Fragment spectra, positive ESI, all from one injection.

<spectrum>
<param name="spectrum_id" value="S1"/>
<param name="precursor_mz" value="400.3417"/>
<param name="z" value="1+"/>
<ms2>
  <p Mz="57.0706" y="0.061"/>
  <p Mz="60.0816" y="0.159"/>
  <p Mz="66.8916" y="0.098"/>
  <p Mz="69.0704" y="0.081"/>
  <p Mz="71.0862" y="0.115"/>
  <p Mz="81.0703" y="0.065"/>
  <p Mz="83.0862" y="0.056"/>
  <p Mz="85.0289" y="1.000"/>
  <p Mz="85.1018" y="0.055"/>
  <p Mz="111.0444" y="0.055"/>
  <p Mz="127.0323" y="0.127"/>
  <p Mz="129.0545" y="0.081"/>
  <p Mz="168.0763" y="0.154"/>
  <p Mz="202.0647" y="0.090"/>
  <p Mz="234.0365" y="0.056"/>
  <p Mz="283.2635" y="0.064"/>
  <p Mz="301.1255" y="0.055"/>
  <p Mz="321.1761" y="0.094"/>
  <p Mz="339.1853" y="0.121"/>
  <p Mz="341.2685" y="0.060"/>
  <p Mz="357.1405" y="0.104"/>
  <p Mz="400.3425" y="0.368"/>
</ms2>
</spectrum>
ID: [M+H]+ of CAR 16:0, C23H45NO4 (rule-based lipid annotation). RT = 18.5 min.
Peak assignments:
57.0706 = C4H9+
60.0816 = C3H10N+
69.0704 = C5H9+
71.0862 = C5H11+
81.0703 = C6H9+
83.0862 = C6H11+
85.0289 = C4H5O2+
85.1018 = C6H13+
111.0444 = C6H7O2+
129.0545 = C6H9O3+
283.2635 = C18H35O2+ loss of C5H11NO2
341.2685 = C20H37O4+ loss of C3H9N
400.3425 = precursor

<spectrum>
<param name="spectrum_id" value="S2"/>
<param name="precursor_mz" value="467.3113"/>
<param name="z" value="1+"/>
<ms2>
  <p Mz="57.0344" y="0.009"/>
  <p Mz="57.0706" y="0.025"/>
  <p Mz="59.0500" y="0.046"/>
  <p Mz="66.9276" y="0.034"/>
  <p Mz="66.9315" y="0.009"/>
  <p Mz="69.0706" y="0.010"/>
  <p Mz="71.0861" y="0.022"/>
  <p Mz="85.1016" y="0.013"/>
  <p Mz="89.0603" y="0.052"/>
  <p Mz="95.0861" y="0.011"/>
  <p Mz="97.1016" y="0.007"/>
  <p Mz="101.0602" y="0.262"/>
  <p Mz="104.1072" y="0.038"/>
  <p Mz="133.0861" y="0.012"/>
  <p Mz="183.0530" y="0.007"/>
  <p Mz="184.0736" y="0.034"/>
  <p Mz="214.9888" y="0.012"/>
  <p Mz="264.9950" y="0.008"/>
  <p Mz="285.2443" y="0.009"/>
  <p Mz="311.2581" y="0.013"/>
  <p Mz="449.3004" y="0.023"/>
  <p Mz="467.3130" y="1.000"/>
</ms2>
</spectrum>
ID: Best formula C25H42N2O6 as [M+H]+; not identified further. RT = 17.7 min.
Peak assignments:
57.0706 = C4H9+
59.0500 = C3H7O+
71.0861 = C5H11+
85.1016 = C6H13+
95.0861 = C7H11+
101.0602 = C5H9O2+
104.1072 = C5H14NO+
184.0736 = C9H12O4+•
311.2581 = C19H35O3+ loss of C6H8N2O3
467.3130 = precursor

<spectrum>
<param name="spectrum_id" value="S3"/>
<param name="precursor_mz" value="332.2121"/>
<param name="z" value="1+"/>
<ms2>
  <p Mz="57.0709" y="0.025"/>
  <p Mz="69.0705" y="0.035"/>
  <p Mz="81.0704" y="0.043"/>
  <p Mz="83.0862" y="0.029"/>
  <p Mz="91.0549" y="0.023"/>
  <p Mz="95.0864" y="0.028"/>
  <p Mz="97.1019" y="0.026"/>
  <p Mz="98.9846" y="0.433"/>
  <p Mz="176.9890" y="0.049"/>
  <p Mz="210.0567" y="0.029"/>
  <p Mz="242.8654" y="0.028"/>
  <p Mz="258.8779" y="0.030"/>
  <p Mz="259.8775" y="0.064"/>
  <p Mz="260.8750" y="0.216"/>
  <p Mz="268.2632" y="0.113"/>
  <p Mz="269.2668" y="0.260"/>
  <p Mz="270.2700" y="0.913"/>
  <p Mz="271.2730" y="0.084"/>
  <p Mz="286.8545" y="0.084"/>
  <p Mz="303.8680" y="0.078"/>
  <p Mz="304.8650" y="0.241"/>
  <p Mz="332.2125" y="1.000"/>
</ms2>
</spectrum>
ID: Unknown. RT = 17.8 min

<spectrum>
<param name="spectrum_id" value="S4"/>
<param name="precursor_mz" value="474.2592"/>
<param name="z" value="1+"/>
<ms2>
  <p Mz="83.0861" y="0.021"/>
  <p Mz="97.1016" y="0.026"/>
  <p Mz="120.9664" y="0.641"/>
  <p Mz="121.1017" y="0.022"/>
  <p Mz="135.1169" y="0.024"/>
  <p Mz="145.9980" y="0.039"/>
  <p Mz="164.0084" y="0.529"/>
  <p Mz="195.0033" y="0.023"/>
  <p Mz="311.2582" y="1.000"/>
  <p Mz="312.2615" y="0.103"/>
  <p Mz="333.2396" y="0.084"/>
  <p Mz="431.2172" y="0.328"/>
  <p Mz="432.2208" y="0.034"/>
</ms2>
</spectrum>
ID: C21H42NNaO7P+; most likely C21H42NO7P as [M+Na]+. No structure assigned. Likely class: Glycerophospholipids. Confidence 1.00. RT = 17.6 min.
Peak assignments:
164.0084 = C2H8NNaO4P+
311.2582 = C19H35O3+ loss of C2H7NNaO4P
431.2172 = C19H37NaO7P+ loss of C2H5N

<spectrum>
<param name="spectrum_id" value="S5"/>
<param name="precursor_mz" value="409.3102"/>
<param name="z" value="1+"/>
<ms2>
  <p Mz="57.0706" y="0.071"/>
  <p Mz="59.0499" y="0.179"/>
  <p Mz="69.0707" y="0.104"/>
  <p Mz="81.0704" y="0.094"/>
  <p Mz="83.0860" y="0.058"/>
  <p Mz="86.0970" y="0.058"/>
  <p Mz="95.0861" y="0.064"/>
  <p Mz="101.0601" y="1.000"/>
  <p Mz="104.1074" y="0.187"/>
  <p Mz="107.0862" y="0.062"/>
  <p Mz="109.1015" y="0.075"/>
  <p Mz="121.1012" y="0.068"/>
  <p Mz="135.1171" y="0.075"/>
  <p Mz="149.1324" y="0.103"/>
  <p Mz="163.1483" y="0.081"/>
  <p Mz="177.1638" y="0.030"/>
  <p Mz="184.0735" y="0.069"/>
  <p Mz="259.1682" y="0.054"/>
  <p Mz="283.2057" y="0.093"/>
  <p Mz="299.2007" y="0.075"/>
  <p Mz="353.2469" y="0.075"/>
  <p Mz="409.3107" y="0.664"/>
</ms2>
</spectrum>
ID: Ion formula probably C28H41O2+. Confidence 0.59. RT = 18.2 min.
Peak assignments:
57.0706 = C4H9+
59.0499 = C3H7O+
69.0707 = C5H9+
81.0704 = C6H9+
83.0860 = C6H11+
95.0861 = C7H11+
101.0601 = C5H9O2+
107.0862 = C8H11+
109.1015 = C8H13+
121.1012 = C9H13+
135.1171 = C10H15+
149.1324 = C11H17+
163.1483 = C12H19+
283.2057 = C20H27O+ loss of C8H14O
299.2007 = C20H27O2+ loss of C8H14
409.3107 = precursor

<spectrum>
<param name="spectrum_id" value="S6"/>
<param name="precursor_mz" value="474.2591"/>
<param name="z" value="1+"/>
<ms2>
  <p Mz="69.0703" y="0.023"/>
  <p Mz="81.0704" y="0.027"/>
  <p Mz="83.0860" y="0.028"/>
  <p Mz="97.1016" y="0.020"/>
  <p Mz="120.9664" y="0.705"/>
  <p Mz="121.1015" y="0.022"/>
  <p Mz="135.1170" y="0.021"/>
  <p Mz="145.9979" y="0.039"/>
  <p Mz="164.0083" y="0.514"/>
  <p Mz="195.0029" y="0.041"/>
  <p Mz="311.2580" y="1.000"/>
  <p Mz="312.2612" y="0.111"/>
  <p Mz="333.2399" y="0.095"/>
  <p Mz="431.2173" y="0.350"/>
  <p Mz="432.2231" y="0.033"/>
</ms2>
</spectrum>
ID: C21H42NNaO7P+; most likely C21H42NO7P as [M+Na]+. No structure assigned. Likely class: Glycerophospholipids. Confidence 1.00. RT = 17.9 min.
Peak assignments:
164.0083 = C2H8NNaO4P+
195.0029 = C3H9NaO6P+
311.2580 = C19H35O3+ loss of C2H7NNaO4P
333.2399 = C19H34NaO3+ loss of C2H8NO4P
431.2173 = C19H37NaO7P+ loss of C2H5N

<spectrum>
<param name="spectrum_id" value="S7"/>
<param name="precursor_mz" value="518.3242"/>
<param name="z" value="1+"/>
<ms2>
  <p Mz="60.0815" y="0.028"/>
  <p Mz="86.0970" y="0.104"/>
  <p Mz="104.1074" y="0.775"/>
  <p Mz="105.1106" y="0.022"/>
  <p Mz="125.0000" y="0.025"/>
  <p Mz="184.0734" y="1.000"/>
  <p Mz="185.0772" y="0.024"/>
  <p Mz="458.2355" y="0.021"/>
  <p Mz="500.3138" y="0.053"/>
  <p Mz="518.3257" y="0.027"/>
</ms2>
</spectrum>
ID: lysophosphatidylcholine; LPC 18:3; C26H48NO7P; [M+H]+. RT = 18.3 min.
Peak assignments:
86.0970 = C5H12N+
104.1074 = C5H14NO+
184.0734 = C5H15NO4P+
500.3138 = C26H47NO6P+ loss of H2O
518.3257 = precursor

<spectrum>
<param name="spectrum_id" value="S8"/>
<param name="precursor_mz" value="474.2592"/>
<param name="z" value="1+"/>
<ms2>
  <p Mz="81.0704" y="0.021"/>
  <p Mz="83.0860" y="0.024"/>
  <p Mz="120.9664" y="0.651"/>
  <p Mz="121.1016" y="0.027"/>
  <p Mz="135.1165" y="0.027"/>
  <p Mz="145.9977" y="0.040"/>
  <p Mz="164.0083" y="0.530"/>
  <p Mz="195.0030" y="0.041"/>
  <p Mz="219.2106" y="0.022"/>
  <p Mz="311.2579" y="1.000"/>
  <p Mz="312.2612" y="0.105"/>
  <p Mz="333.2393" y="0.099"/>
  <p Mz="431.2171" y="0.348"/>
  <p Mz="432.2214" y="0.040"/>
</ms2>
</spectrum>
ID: C21H42NNaO7P+; most likely C21H42NO7P as [M+Na]+. No structure assigned. Confidence 1.00. RT = 18.2 min.
Peak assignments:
145.9977 = C2H6NNaO3P+
164.0083 = C2H8NNaO4P+
195.0030 = C3H9NaO6P+
311.2579 = C19H35O3+ loss of C2H7NNaO4P
431.2171 = C19H37NaO7P+ loss of C2H5N

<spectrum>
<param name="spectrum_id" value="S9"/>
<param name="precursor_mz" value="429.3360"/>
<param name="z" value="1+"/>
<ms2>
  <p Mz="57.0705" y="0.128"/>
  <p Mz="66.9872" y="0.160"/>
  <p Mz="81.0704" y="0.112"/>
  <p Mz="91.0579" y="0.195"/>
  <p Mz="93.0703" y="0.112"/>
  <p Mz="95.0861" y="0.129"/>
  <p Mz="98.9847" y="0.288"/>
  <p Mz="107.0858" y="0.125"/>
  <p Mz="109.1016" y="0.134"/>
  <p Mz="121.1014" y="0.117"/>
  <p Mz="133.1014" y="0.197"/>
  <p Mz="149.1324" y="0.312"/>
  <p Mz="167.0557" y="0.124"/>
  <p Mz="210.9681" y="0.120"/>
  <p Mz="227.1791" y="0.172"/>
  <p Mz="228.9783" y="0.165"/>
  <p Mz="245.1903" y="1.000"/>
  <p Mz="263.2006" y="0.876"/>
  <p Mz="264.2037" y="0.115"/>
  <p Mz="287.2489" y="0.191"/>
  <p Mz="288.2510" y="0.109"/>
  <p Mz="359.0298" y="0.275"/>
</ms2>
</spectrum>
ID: Ion formula C28H45O3+; adduct and structure open. Confidence 0.96. RT = 17.6 min.
Peak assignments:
57.0705 = C4H9+
81.0704 = C6H9+
93.0703 = C7H9+
95.0861 = C7H11+
107.0858 = C8H11+
109.1016 = C8H13+
121.1014 = C9H13+
133.1014 = C10H13+
149.1324 = C11H17+
227.1791 = C17H23+
245.1903 = C17H25O+ loss of C11H20O2
263.2006 = C17H27O2+ loss of C11H18O

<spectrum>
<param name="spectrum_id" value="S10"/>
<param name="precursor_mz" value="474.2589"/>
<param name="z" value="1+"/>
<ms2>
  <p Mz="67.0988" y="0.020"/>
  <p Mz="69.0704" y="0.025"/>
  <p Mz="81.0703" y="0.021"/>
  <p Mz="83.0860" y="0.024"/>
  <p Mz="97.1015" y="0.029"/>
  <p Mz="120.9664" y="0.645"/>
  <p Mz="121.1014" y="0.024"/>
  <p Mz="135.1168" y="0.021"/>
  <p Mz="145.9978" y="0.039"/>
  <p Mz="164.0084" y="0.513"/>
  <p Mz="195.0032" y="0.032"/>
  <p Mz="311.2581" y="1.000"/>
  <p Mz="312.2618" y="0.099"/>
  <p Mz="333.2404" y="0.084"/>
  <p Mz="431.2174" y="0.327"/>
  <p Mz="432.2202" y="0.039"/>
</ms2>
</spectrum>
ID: C21H42NNaO7P+; most likely C21H42NO7P as [M+Na]+. No structure assigned. Likely class: Glycerophospholipids. Confidence 1.00. RT = 17.7 min.
Peak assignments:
164.0084 = C2H8NNaO4P+
311.2581 = C19H35O3+ loss of C2H7NNaO4P
333.2404 = C19H34NaO3+ loss of C2H8NO4P
431.2174 = C19H37NaO7P+ loss of C2H5N

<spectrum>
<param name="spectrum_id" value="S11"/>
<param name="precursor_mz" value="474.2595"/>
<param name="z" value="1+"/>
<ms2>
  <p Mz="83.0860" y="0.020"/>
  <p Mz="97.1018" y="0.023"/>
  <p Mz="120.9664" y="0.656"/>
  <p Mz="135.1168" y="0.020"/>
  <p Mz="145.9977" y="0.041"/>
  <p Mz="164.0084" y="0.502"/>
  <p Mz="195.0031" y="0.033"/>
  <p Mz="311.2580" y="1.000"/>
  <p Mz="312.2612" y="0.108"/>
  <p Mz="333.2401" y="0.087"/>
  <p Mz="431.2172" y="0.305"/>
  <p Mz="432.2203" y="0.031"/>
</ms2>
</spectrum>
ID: C21H42NNaO7P+; most likely C21H42NO7P as [M+Na]+. No structure assigned. Likely class: Glycerophospholipids. Confidence 1.00. RT = 18.3 min.
Peak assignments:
145.9977 = C2H6NNaO3P+
164.0084 = C2H8NNaO4P+
311.2580 = C19H35O3+ loss of C2H7NNaO4P
333.2401 = C19H34NaO3+ loss of C2H8NO4P
431.2172 = C19H37NaO7P+ loss of C2H5N

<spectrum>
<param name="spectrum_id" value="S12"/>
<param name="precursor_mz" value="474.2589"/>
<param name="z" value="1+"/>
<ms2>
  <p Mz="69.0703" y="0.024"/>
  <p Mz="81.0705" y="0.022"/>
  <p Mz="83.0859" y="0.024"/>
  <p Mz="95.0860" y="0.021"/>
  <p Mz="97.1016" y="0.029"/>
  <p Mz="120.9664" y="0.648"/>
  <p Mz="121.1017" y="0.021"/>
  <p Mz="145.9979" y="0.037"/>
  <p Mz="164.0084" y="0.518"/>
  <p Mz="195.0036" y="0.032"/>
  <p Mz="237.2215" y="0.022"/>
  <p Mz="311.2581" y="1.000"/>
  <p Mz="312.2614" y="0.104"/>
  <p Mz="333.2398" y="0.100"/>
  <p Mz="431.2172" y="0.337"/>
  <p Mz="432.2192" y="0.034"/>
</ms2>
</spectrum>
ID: C21H42NNaO7P+; most likely C21H42NO7P as [M+Na]+. No structure assigned. Likely class: Glycerophospholipids. Confidence 1.00. RT = 17.8 min.
Peak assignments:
164.0084 = C2H8NNaO4P+
311.2581 = C19H35O3+ loss of C2H7NNaO4P
333.2398 = C19H34NaO3+ loss of C2H8NO4P
431.2172 = C19H37NaO7P+ loss of C2H5N

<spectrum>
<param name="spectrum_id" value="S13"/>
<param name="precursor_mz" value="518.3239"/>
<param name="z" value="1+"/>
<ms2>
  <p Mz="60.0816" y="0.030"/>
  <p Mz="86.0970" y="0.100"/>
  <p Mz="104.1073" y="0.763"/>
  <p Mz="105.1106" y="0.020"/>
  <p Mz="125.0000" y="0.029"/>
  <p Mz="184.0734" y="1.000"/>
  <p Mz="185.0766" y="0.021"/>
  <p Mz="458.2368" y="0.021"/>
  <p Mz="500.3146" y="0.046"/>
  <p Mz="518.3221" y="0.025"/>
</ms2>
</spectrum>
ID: [M+H]+ of LPC 18:3, C26H48NO7P (rule-based lipid annotation). RT = 18.4 min.
Peak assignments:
86.0970 = C5H12N+
104.1073 = C5H14NO+
184.0734 = C5H15NO4P+
500.3146 = C26H47NO6P+ loss of H2O
518.3221 = precursor

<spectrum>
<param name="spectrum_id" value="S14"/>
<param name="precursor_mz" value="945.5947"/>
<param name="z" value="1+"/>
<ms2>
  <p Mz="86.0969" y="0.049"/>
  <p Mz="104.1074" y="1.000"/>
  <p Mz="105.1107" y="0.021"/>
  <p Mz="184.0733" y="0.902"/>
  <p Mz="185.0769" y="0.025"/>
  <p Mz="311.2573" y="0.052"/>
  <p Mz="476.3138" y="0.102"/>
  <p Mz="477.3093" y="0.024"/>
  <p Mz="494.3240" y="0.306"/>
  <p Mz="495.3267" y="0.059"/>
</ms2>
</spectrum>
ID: Unassigned. RT = 18.1 min

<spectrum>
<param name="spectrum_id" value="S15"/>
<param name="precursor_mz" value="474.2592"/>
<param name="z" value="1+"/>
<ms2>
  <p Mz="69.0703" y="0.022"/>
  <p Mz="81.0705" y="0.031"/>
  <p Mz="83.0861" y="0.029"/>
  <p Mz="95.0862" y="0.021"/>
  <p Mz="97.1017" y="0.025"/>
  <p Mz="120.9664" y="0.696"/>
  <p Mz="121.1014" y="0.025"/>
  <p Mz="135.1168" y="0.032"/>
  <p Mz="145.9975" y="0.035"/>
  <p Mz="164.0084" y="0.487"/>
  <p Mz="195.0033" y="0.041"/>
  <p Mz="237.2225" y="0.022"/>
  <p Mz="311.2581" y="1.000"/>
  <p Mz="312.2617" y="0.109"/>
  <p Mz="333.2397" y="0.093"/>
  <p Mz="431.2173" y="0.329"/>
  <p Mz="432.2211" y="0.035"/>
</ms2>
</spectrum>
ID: C21H42NNaO7P+; most likely C21H42NO7P as [M+Na]+. No structure assigned. Confidence 1.00. RT = 18.1 min.
Peak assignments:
164.0084 = C2H8NNaO4P+
195.0033 = C3H9NaO6P+
311.2581 = C19H35O3+ loss of C2H7NNaO4P
333.2397 = C19H34NaO3+ loss of C2H8NO4P
431.2173 = C19H37NaO7P+ loss of C2H5N

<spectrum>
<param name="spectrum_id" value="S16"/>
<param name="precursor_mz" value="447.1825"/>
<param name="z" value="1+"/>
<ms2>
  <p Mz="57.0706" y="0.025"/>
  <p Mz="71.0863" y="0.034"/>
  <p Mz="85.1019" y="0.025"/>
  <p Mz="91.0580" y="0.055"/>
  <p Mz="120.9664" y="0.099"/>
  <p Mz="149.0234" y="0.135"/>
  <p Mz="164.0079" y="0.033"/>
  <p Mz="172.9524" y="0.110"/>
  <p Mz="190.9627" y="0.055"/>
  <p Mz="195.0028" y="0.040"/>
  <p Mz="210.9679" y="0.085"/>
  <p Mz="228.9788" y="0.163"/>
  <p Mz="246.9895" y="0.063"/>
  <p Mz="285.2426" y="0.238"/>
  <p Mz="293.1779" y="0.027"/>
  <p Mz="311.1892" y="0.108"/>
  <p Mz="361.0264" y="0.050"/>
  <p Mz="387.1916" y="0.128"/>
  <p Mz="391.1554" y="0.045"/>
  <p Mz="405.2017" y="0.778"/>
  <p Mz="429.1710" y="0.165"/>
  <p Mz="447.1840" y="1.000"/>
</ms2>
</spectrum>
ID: No annotation. RT = 17.6 min

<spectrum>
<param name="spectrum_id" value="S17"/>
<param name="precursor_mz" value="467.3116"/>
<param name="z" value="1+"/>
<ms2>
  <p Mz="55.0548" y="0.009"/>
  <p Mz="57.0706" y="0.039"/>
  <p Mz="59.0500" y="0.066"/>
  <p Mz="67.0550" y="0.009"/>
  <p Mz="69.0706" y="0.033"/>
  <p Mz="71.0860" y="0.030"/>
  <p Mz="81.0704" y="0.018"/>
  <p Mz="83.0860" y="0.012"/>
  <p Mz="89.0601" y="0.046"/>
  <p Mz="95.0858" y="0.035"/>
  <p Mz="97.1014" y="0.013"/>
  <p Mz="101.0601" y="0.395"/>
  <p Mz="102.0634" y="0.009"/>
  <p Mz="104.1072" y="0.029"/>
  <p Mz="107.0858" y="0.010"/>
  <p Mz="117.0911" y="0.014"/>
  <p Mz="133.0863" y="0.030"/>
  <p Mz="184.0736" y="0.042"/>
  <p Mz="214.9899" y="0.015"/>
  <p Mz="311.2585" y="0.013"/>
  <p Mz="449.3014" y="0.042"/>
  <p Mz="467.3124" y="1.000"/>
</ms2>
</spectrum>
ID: Best formula C25H42N2O6 as [M+H]+; not identified further. RT = 18.0 min.
Peak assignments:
57.0706 = C4H9+
59.0500 = C3H7O+
69.0706 = C5H9+
71.0860 = C5H11+
81.0704 = C6H9+
95.0858 = C7H11+
101.0601 = C5H9O2+
104.1072 = C5H14NO+
184.0736 = C9H12O4+•
449.3014 = C25H41N2O5+ loss of H2O
467.3124 = precursor

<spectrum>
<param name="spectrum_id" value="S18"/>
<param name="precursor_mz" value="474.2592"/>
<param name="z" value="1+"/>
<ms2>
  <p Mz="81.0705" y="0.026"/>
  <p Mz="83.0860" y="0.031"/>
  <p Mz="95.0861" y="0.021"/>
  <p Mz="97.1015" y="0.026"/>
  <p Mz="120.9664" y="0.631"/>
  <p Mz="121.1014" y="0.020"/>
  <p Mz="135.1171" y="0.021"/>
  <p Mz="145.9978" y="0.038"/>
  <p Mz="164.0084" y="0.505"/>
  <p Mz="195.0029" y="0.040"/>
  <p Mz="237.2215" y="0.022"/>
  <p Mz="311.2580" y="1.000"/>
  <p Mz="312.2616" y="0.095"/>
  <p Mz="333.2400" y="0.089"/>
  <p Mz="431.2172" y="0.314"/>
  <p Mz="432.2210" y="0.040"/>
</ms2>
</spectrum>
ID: C21H42NNaO7P+; most likely C21H42NO7P as [M+Na]+. No structure assigned. Confidence 1.00. RT = 17.5 min.
Peak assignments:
164.0084 = C2H8NNaO4P+
311.2580 = C19H35O3+ loss of C2H7NNaO4P
333.2400 = C19H34NaO3+ loss of C2H8NO4P
431.2172 = C19H37NaO7P+ loss of C2H5N

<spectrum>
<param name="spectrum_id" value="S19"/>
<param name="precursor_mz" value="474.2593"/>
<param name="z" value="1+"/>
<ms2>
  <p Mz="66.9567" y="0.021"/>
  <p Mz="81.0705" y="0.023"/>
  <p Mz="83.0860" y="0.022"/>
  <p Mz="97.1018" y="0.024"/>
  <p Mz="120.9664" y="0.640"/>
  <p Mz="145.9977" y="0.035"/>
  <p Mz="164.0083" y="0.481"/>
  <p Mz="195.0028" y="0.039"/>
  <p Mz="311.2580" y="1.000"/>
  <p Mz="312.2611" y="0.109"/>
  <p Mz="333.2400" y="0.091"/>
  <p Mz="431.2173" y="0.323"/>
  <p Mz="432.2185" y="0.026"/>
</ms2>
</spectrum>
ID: C21H42NNaO7P+; most likely C21H42NO7P as [M+Na]+. No structure assigned. Likely class: Glycerophospholipids. Confidence 1.00. RT = 18.5 min.
Peak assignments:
164.0083 = C2H8NNaO4P+
311.2580 = C19H35O3+ loss of C2H7NNaO4P
333.2400 = C19H34NaO3+ loss of C2H8NO4P
431.2173 = C19H37NaO7P+ loss of C2H5N

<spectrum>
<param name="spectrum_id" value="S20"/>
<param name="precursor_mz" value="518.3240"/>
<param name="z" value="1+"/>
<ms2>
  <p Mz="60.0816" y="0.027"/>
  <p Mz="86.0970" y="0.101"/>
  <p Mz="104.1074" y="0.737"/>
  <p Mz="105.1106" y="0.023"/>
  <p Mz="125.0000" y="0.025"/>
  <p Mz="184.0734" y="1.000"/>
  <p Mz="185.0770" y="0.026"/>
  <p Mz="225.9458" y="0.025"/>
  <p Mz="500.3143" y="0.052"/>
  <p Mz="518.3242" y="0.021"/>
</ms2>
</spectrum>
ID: Level 3: LPC 18:3 | C26H48NO7P | [M+H]+. RT = 18.5 min.
Peak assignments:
86.0970 = C5H12N+
104.1074 = C5H14NO+
184.0734 = C5H15NO4P+
500.3143 = C26H47NO6P+ loss of H2O
518.3242 = precursor

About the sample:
Source: Bathymodiolus azoricus
Mass spectrometer: Q Exactive
Preparation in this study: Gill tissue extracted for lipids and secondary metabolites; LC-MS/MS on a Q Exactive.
Material: gill tissue
Data set: Bathymodiolus comp
Accession: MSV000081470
